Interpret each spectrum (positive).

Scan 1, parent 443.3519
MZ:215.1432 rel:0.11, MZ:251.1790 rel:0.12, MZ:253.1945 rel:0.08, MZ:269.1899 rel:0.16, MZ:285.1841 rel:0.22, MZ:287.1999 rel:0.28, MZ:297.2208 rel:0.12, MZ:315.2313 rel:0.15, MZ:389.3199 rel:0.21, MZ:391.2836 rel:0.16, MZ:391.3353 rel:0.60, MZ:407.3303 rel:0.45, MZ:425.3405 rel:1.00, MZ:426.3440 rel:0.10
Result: Peaks explained: 425.3405 C29H45O2+, 407.3303 C29H43O+, 287.1999 C19H27O2+, 285.1841 C19H25O2+. The ion is C29H47O3+. Eluted at 1607 s.

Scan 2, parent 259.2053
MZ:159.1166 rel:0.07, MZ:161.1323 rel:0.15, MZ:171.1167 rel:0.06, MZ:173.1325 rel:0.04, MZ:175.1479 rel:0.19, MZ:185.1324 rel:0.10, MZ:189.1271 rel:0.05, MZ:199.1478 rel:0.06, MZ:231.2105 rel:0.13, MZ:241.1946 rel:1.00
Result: Assigned ions: 241.1946 C18H25+, 231.2105 C17H27+, 175.1479 C13H19+, 161.1323 C12H17+. The ion is C18H27O+. Eluted at 1611 s.

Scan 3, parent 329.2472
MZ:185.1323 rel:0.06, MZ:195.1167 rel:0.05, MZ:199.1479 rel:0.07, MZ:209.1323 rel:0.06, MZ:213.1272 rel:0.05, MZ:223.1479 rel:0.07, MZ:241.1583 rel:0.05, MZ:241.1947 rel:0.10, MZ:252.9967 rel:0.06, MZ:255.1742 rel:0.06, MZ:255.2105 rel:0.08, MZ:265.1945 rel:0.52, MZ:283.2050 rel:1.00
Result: The ion is C22H33O2+. Eluted at 1628 s.

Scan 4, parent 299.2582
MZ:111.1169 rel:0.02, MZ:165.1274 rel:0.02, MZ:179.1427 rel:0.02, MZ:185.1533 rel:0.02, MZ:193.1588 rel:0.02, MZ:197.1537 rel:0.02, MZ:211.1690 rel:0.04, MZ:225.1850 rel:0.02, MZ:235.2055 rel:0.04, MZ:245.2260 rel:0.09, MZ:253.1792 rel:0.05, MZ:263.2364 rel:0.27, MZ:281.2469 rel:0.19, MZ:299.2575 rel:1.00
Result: Peaks explained: 281.2469 C18H33O2+, 263.2364 C18H31O+, 245.2260 C18H29+, 235.2055 C16H27O+. Best ion formula, uncertain: C18H35O3+. Eluted at 1641 s.

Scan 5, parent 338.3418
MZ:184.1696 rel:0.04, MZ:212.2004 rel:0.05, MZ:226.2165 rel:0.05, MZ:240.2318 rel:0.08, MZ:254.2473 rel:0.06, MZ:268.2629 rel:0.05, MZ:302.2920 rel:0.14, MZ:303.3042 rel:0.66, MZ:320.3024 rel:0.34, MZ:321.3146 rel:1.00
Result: Main product ions: 321.3146 C22H41O+, 303.3042 C22H39+, 254.2473 C16H32NO+, 240.2318 C15H30NO+, 226.2165 C14H28NO+, 212.2004 C13H26NO+. The ion is C22H44NO+. Eluted at 1658 s.

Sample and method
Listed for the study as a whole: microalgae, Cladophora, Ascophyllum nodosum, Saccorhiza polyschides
Acquired on: LTQ Orbitrap
Extract: ethyl acetate
Project: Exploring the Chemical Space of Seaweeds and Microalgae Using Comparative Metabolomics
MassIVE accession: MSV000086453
